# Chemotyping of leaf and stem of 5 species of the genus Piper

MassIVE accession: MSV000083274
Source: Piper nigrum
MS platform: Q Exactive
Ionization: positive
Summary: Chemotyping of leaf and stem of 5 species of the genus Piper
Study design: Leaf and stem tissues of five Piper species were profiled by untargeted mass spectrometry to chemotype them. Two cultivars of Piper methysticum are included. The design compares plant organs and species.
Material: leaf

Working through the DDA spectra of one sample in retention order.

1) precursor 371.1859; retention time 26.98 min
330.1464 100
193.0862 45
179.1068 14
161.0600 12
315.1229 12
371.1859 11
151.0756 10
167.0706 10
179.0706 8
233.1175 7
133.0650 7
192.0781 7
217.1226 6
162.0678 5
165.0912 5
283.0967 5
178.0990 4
Ion formula C22H27O5+; adduct and structure open.
Peak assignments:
- 133.0650 = C9H9O+
- 151.0756 = C9H11O2+
- 161.0600 = C10H9O2+
- 165.0912 = C10H13O2+
- 167.0706 = C9H11O3+
- 179.0706 = C10H11O3+
- 179.1068 = C11H15O2+
- 193.0862 = C11H13O3+
- 217.1226 = C14H17O2+
- 233.1175 = C14H17O3+
- 283.0967 = C17H15O4+ (loss of C5H12O)
- 315.1229 = C18H19O5+ (loss of C4H8)
- 330.1464 = C19H22O5+•
- 371.1859 = C22H27O5+ (precursor)

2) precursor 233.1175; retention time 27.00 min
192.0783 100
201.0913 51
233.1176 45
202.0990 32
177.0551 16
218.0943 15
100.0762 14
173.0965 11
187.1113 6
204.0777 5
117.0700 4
Ion formula C14H17O3+; adduct and structure open.
Peak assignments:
- 117.0700 = C9H9+
- 173.0965 = C12H13O+ (loss of C2H4O2)
- 177.0551 = C10H9O3+ (loss of C4H8)
- 187.1113 = C13H15O+ (loss of CH2O2)
- 192.0783 = C11H12O3+•
- 201.0913 = C13H13O2+ (loss of CH4O)
- 202.0990 = C13H14O2+•
- 218.0943 = C13H14O3+•
- 233.1176 = C14H17O3+ (precursor)

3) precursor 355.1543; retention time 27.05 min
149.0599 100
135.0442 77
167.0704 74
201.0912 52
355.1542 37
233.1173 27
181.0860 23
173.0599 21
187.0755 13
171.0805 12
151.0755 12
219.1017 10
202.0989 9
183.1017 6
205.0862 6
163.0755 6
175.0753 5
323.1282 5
Ion formula C21H23O5+; adduct and structure open.
Peak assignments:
- 135.0442 = C8H7O2+
- 149.0599 = C9H9O2+
- 151.0755 = C9H11O2+
- 163.0755 = C10H11O2+
- 167.0704 = C9H11O3+
- 171.0805 = C12H11O+
- 173.0599 = C11H9O2+
- 175.0753 = C11H11O2+
- 181.0860 = C10H13O3+
- 183.1017 = C10H15O3+
- 187.0755 = C12H11O2+
- 201.0912 = C13H13O2+
- 205.0862 = C12H13O3+
- 219.1017 = C13H15O3+
- 233.1173 = C14H17O3+
- 323.1282 = C20H19O4+ (loss of CH4O)
- 355.1542 = C21H23O5+ (precursor)

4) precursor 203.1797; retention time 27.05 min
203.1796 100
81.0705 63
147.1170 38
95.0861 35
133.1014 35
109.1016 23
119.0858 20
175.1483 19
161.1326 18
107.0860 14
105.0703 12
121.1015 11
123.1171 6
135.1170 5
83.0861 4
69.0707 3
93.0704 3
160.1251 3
Ion formula C15H23+; adduct and structure open.
Peak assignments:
- 69.0707 = C5H9+
- 81.0705 = C6H9+
- 83.0861 = C6H11+
- 93.0704 = C7H9+
- 95.0861 = C7H11+
- 105.0703 = C8H9+ (loss of C7H14)
- 107.0860 = C8H11+ (loss of C7H12)
- 109.1016 = C8H13+ (loss of C7H10)
- 119.0858 = C9H11+ (loss of C6H12)
- 121.1015 = C9H13+ (loss of C6H10)
- 123.1171 = C9H15+ (loss of C6H8)
- 133.1014 = C10H13+ (loss of C5H10)
- 135.1170 = C10H15+ (loss of C5H8)
- 147.1170 = C11H15+ (loss of C4H8)
- 161.1326 = C12H17+ (loss of C3H6)
- 175.1483 = C13H19+ (loss of C2H4)
- 203.1796 = C15H23+ (precursor)

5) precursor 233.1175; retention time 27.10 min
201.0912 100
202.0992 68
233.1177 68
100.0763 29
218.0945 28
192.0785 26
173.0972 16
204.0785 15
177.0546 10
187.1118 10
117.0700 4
Ion formula C14H17O3+; adduct and structure open.
Peak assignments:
- 117.0700 = C9H9+
- 173.0972 = C12H13O+ (loss of C2H4O2)
- 177.0546 = C10H9O3+ (loss of C4H8)
- 187.1118 = C13H15O+ (loss of CH2O2)
- 192.0785 = C11H12O3+•
- 201.0912 = C13H13O2+ (loss of CH4O)
- 202.0992 = C13H14O2+•
- 204.0785 = C12H12O3+•
- 218.0945 = C13H14O3+•
- 233.1177 = C14H17O3+ (precursor)

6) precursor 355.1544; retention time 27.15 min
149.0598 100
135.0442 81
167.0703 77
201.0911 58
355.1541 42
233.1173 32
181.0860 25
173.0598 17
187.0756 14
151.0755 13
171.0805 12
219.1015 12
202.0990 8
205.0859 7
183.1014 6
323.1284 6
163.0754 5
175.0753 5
Ion formula C21H23O5+; adduct and structure open.
Peak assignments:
- 135.0442 = C8H7O2+
- 149.0598 = C9H9O2+
- 151.0755 = C9H11O2+
- 163.0754 = C10H11O2+
- 167.0703 = C9H11O3+
- 171.0805 = C12H11O+
- 173.0598 = C11H9O2+
- 175.0753 = C11H11O2+
- 181.0860 = C10H13O3+
- 183.1014 = C10H15O3+
- 187.0756 = C12H11O2+
- 201.0911 = C13H13O2+
- 205.0859 = C12H13O3+
- 219.1015 = C13H15O3+
- 233.1173 = C14H17O3+
- 323.1284 = C20H19O4+ (loss of CH4O)
- 355.1541 = C21H23O5+ (precursor)

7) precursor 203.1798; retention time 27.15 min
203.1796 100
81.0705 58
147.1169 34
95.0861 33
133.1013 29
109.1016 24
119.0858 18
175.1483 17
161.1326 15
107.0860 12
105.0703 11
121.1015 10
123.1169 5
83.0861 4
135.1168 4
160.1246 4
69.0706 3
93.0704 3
Ion formula C15H23+; adduct and structure open.
Peak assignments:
- 69.0706 = C5H9+
- 81.0705 = C6H9+
- 83.0861 = C6H11+
- 93.0704 = C7H9+
- 95.0861 = C7H11+
- 105.0703 = C8H9+ (loss of C7H14)
- 107.0860 = C8H11+ (loss of C7H12)
- 109.1016 = C8H13+ (loss of C7H10)
- 119.0858 = C9H11+ (loss of C6H12)
- 121.1015 = C9H13+ (loss of C6H10)
- 123.1169 = C9H15+ (loss of C6H8)
- 133.1013 = C10H13+ (loss of C5H10)
- 135.1168 = C10H15+ (loss of C5H8)
- 147.1169 = C11H15+ (loss of C4H8)
- 161.1326 = C12H17+ (loss of C3H6)
- 175.1483 = C13H19+ (loss of C2H4)
- 203.1796 = C15H23+ (precursor)

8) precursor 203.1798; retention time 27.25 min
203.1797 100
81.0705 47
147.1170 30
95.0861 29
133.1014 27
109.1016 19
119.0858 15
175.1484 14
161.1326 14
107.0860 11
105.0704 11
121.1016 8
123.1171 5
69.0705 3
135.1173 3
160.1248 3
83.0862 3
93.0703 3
Ion formula C15H23+; adduct and structure open.
Peak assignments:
- 69.0705 = C5H9+
- 81.0705 = C6H9+
- 83.0862 = C6H11+
- 93.0703 = C7H9+
- 95.0861 = C7H11+
- 105.0704 = C8H9+ (loss of C7H14)
- 107.0860 = C8H11+ (loss of C7H12)
- 109.1016 = C8H13+ (loss of C7H10)
- 119.0858 = C9H11+ (loss of C6H12)
- 121.1016 = C9H13+ (loss of C6H10)
- 123.1171 = C9H15+ (loss of C6H8)
- 133.1014 = C10H13+ (loss of C5H10)
- 135.1173 = C10H15+ (loss of C5H8)
- 147.1170 = C11H15+ (loss of C4H8)
- 161.1326 = C12H17+ (loss of C3H6)
- 175.1484 = C13H19+ (loss of C2H4)
- 203.1797 = C15H23+ (precursor)

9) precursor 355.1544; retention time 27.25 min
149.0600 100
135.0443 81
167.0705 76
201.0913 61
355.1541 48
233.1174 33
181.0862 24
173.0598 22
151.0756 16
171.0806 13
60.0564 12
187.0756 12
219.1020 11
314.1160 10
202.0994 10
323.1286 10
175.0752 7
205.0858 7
Ion formula C21H23O5+; adduct and structure open.
Peak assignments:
- 135.0443 = C8H7O2+
- 149.0600 = C9H9O2+
- 151.0756 = C9H11O2+
- 167.0705 = C9H11O3+
- 171.0806 = C12H11O+
- 173.0598 = C11H9O2+
- 175.0752 = C11H11O2+
- 181.0862 = C10H13O3+
- 187.0756 = C12H11O2+
- 201.0913 = C13H13O2+
- 202.0994 = C13H14O2+•
- 205.0858 = C12H13O3+
- 219.1020 = C13H15O3+
- 233.1174 = C14H17O3+
- 314.1160 = C18H18O5+•
- 323.1286 = C20H19O4+ (loss of CH4O)
- 355.1541 = C21H23O5+ (precursor)

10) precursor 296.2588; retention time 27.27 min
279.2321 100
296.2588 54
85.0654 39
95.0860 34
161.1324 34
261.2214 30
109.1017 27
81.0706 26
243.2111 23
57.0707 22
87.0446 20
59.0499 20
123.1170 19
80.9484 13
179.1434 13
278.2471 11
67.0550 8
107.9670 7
Ion formula C18H34NO2+; adduct and structure open.
Peak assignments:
- 57.0707 = C4H9+
- 59.0499 = C3H7O+
- 67.0550 = C5H7+
- 81.0706 = C6H9+
- 85.0654 = C5H9O+
- 87.0446 = C4H7O2+
- 95.0860 = C7H11+
- 109.1017 = C8H13+
- 123.1170 = C9H15+
- 161.1324 = C12H17+
- 179.1434 = C12H19O+
- 243.2111 = C18H27+ (loss of 2 H2O + NH3)
- 261.2214 = C18H29O+ (loss of H2O + NH3)
- 279.2321 = C18H31O2+ (loss of NH3)
- 296.2588 = C18H34NO2+ (precursor)
Ranked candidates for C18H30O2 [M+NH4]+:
- 6,10,14-trimethylpentadeca-5,9-diene-2,12-dione, CC(=O)CCC=C(C)CCC=C(C)CC(=O)CC(C)C 0.07
- something else 0.93

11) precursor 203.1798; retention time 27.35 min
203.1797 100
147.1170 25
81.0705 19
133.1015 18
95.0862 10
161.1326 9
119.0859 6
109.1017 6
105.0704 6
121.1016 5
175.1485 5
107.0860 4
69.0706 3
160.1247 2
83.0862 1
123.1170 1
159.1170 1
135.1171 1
Ion formula C15H23+; adduct and structure open.
Peak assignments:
- 69.0706 = C5H9+
- 81.0705 = C6H9+
- 83.0862 = C6H11+
- 95.0862 = C7H11+
- 105.0704 = C8H9+ (loss of C7H14)
- 107.0860 = C8H11+ (loss of C7H12)
- 109.1017 = C8H13+ (loss of C7H10)
- 119.0859 = C9H11+ (loss of C6H12)
- 121.1016 = C9H13+ (loss of C6H10)
- 123.1170 = C9H15+ (loss of C6H8)
- 133.1015 = C10H13+ (loss of C5H10)
- 135.1171 = C10H15+ (loss of C5H8)
- 147.1170 = C11H15+ (loss of C4H8)
- 159.1170 = C12H15+ (loss of C3H8)
- 161.1326 = C12H17+ (loss of C3H6)
- 175.1485 = C13H19+ (loss of C2H4)
- 203.1797 = C15H23+ (precursor)

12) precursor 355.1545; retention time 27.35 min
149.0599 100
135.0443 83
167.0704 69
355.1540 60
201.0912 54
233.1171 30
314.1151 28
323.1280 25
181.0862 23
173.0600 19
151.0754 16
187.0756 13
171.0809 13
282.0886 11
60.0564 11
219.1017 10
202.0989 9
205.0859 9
Ion formula C21H23O5+; adduct and structure open.
Peak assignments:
- 135.0443 = C8H7O2+
- 149.0599 = C9H9O2+
- 151.0754 = C9H11O2+
- 167.0704 = C9H11O3+
- 171.0809 = C12H11O+
- 173.0600 = C11H9O2+
- 181.0862 = C10H13O3+
- 187.0756 = C12H11O2+
- 201.0912 = C13H13O2+
- 205.0859 = C12H13O3+
- 219.1017 = C13H15O3+
- 233.1171 = C14H17O3+
- 282.0886 = C17H14O4+•
- 314.1151 = C18H18O5+•
- 323.1280 = C20H19O4+ (loss of CH4O)
- 355.1540 = C21H23O5+ (precursor)

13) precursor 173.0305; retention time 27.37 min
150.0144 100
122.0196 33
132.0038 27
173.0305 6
Unassigned.

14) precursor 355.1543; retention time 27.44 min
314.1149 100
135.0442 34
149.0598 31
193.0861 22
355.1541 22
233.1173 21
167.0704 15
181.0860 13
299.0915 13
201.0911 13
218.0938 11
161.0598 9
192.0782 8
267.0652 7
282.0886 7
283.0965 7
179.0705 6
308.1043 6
Ion formula C21H23O5+; adduct and structure open.
Peak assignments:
- 135.0442 = C8H7O2+
- 149.0598 = C9H9O2+
- 161.0598 = C10H9O2+
- 167.0704 = C9H11O3+
- 179.0705 = C10H11O3+
- 181.0860 = C10H13O3+
- 193.0861 = C11H13O3+
- 201.0911 = C13H13O2+
- 218.0938 = C13H14O3+•
- 233.1173 = C14H17O3+
- 267.0652 = C16H11O4+ (loss of C5H12O)
- 283.0965 = C17H15O4+ (loss of C4H8O)
- 299.0915 = C17H15O5+ (loss of C4H8)
- 314.1149 = C18H18O5+•
- 355.1541 = C21H23O5+ (precursor)

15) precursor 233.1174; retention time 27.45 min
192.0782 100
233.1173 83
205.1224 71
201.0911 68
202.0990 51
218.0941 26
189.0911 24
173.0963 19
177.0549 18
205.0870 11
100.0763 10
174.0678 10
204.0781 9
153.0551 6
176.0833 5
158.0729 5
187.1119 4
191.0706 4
Ion formula C14H17O3+; adduct and structure open. May be an in-source fragment of 14.
Peak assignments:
- 153.0551 = C8H9O3+ (loss of C6H8)
- 173.0963 = C12H13O+ (loss of C2H4O2)
- 177.0549 = C10H9O3+ (loss of C4H8)
- 187.1119 = C13H15O+ (loss of CH2O2)
- 189.0911 = C12H13O2+ (loss of C2H4O)
- 191.0706 = C11H11O3+ (loss of C3H6)
- 192.0782 = C11H12O3+•
- 201.0911 = C13H13O2+ (loss of CH4O)
- 202.0990 = C13H14O2+•
- 205.0870 = C12H13O3+ (loss of C2H4)
- 205.1224 = C13H17O2+ (loss of CO)
- 218.0941 = C13H14O3+•
- 233.1173 = C14H17O3+ (precursor)

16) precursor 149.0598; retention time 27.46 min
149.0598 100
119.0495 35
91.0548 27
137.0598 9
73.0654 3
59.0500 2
Ion formula C9H9O2+; adduct and structure open. Co-elutes with 14, which gives this ion as a fragment: possibly formed in the source.
Peak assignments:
- 91.0548 = C7H7+ (loss of C2H2O2)
- 119.0495 = C8H7O+ (loss of CH2O)
- 149.0598 = C9H9O2+ (precursor)

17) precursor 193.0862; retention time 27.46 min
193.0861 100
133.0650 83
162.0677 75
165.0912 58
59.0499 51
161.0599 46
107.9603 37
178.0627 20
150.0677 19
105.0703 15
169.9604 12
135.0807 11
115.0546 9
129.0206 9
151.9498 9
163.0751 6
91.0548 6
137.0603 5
Ion formula C11H13O3+; adduct and structure open.
Peak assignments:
- 59.0499 = C3H7O+
- 91.0548 = C7H7+
- 105.0703 = C8H9+ (loss of C3H4O3)
- 115.0546 = C9H7+ (loss of C2H6O3)
- 133.0650 = C9H9O+ (loss of C2H4O2)
- 135.0807 = C9H11O+ (loss of C2H2O2)
- 137.0603 = C8H9O2+ (loss of C3H4O)
- 150.0677 = C9H10O2+•
- 161.0599 = C10H9O2+ (loss of CH4O)
- 162.0677 = C10H10O2+•
- 163.0751 = C10H11O2+ (loss of CH2O)
- 165.0912 = C10H13O2+ (loss of CO)
- 178.0627 = C10H10O3+•
- 193.0861 = C11H13O3+ (precursor)

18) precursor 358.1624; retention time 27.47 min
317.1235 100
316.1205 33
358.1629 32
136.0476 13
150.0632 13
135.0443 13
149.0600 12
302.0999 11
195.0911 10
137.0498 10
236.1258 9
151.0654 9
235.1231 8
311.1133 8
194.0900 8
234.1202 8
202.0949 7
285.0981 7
Not annotated.

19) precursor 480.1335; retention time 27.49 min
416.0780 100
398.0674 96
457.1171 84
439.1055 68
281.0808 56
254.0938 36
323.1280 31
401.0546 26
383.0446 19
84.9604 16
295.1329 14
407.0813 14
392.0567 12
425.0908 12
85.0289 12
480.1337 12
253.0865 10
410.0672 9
No confident match or formula.

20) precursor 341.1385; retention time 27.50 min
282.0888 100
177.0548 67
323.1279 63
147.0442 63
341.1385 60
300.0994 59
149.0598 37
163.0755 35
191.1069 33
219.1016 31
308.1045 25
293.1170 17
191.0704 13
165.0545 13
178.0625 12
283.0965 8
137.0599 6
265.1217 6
Ion formula C20H21O5+; adduct and structure open.
Peak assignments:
- 137.0599 = C8H9O2+
- 147.0442 = C9H7O2+
- 149.0598 = C9H9O2+
- 163.0755 = C10H11O2+
- 165.0545 = C9H9O3+
- 177.0548 = C10H9O3+
- 178.0625 = C10H10O3+•
- 191.0704 = C11H11O3+
- 191.1069 = C12H15O2+
- 219.1016 = C13H15O3+
- 282.0888 = C17H14O4+•
- 283.0965 = C17H15O4+ (loss of C3H6O)
- 293.1170 = C19H17O3+ (loss of CH4O2)
- 300.0994 = C17H16O5+•
- 308.1045 = C19H16O4+•
- 323.1279 = C20H19O4+ (loss of H2O)
- 341.1385 = C20H21O5+ (precursor)

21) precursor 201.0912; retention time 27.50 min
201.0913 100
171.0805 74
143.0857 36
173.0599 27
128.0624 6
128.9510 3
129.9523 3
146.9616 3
Ion formula C13H13O2+; adduct and structure open.
Peak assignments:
- 143.0857 = C11H11+ (loss of C2H2O2)
- 171.0805 = C12H11O+ (loss of CH2O)
- 173.0599 = C11H9O2+ (loss of C2H4)
- 201.0913 = C13H13O2+ (precursor)

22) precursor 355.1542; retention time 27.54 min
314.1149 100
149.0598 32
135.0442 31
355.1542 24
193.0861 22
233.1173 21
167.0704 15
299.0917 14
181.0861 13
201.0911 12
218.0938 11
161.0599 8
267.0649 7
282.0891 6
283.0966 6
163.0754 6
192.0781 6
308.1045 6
Ion formula C21H23O5+; adduct and structure open.
Peak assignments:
- 135.0442 = C8H7O2+
- 149.0598 = C9H9O2+
- 161.0599 = C10H9O2+
- 163.0754 = C10H11O2+
- 167.0704 = C9H11O3+
- 181.0861 = C10H13O3+
- 193.0861 = C11H13O3+
- 201.0911 = C13H13O2+
- 218.0938 = C13H14O3+•
- 233.1173 = C14H17O3+
- 267.0649 = C16H11O4+ (loss of C5H12O)
- 283.0966 = C17H15O4+ (loss of C4H8O)
- 299.0917 = C17H15O5+ (loss of C4H8)
- 314.1149 = C18H18O5+•
- 355.1542 = C21H23O5+ (precursor)

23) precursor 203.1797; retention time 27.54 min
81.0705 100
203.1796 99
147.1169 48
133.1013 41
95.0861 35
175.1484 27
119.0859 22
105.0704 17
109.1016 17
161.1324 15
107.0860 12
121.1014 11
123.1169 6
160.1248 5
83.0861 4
Ion formula C15H23+; adduct and structure open.
Peak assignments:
- 81.0705 = C6H9+
- 83.0861 = C6H11+
- 95.0861 = C7H11+
- 105.0704 = C8H9+ (loss of C7H14)
- 107.0860 = C8H11+ (loss of C7H12)
- 109.1016 = C8H13+ (loss of C7H10)
- 119.0859 = C9H11+ (loss of C6H12)
- 121.1014 = C9H13+ (loss of C6H10)
- 123.1169 = C9H15+ (loss of C6H8)
- 133.1013 = C10H13+ (loss of C5H10)
- 147.1169 = C11H15+ (loss of C4H8)
- 161.1324 = C12H17+ (loss of C3H6)
- 175.1484 = C13H19+ (loss of C2H4)
- 203.1796 = C15H23+ (precursor)

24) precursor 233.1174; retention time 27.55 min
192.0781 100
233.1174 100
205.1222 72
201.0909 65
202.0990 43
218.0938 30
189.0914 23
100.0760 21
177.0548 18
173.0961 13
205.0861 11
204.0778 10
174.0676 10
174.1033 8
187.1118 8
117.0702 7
Ion formula C14H17O3+; adduct and structure open.
Peak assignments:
- 117.0702 = C9H9+
- 173.0961 = C12H13O+ (loss of C2H4O2)
- 174.0676 = C11H10O2+•
- 177.0548 = C10H9O3+ (loss of C4H8)
- 187.1118 = C13H15O+ (loss of CH2O2)
- 189.0914 = C12H13O2+ (loss of C2H4O)
- 192.0781 = C11H12O3+•
- 201.0909 = C13H13O2+ (loss of CH4O)
- 202.0990 = C13H14O2+•
- 204.0778 = C12H12O3+•
- 205.0861 = C12H13O3+ (loss of C2H4)
- 205.1222 = C13H17O2+ (loss of CO)
- 218.0938 = C13H14O3+•
- 233.1174 = C14H17O3+ (precursor)

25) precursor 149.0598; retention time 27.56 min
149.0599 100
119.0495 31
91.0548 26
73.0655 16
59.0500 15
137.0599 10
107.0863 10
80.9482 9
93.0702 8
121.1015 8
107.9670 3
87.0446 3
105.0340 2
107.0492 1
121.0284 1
Ion formula C9H9O2+; adduct and structure open. May be an in-source fragment.
Peak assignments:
- 91.0548 = C7H7+ (loss of C2H2O2)
- 93.0702 = C7H9+ (loss of C2O2)
- 105.0340 = C7H5O+ (loss of C2H4O)
- 107.0492 = C7H7O+ (loss of C2H2O)
- 119.0495 = C8H7O+ (loss of CH2O)
- 121.0284 = C7H5O2+ (loss of C2H4)
- 149.0599 = C9H9O2+ (precursor)

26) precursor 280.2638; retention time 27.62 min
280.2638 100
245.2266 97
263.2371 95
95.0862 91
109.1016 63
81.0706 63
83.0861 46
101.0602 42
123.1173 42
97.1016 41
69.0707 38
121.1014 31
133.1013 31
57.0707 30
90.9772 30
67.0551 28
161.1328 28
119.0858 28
Ion formula C18H34NO+; adduct and structure open.
Peak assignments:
- 57.0707 = C4H9+
- 67.0551 = C5H7+
- 69.0707 = C5H9+
- 81.0706 = C6H9+
- 83.0861 = C6H11+
- 95.0862 = C7H11+
- 97.1016 = C7H13+
- 109.1016 = C8H13+
- 119.0858 = C9H11+
- 121.1014 = C9H13+
- 123.1173 = C9H15+
- 133.1013 = C10H13+
- 245.2266 = C18H29+ (loss of H2O + NH3)
- 263.2371 = C18H31O+ (loss of NH3)
- 280.2638 = C18H34NO+ (precursor)

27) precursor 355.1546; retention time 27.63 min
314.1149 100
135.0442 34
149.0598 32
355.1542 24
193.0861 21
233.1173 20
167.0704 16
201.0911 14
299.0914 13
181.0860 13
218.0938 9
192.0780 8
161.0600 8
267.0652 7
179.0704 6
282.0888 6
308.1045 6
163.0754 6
Ion formula C21H23O5+; adduct and structure open.
Peak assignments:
- 135.0442 = C8H7O2+
- 149.0598 = C9H9O2+
- 161.0600 = C10H9O2+
- 163.0754 = C10H11O2+
- 167.0704 = C9H11O3+
- 179.0704 = C10H11O3+
- 181.0860 = C10H13O3+
- 193.0861 = C11H13O3+
- 201.0911 = C13H13O2+
- 233.1173 = C14H17O3+
- 267.0652 = C16H11O4+ (loss of C5H12O)
- 299.0914 = C17H15O5+ (loss of C4H8)
- 314.1149 = C18H18O5+•
- 355.1542 = C21H23O5+ (precursor)

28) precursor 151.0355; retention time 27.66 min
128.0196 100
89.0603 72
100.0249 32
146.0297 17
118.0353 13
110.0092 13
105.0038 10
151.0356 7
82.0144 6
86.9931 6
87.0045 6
No annotation.

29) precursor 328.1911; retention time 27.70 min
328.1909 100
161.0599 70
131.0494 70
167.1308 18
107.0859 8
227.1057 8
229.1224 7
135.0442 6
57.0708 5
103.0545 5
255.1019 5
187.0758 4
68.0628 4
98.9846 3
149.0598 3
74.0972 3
Ion formula C20H26NO3+; adduct and structure open.
Peak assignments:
- 57.0708 = C4H9+
- 74.0972 = C4H12N+
- 103.0545 = C8H7+
- 107.0859 = C8H11+
- 131.0494 = C9H7O+
- 135.0442 = C8H7O2+
- 149.0598 = C9H9O2+
- 161.0599 = C10H9O2+
- 187.0758 = C12H11O2+
- 229.1224 = C15H17O2+ (loss of C5H9NO)
- 255.1019 = C16H15O3+ (loss of C4H11N)
- 328.1909 = C20H26NO3+ (precursor)
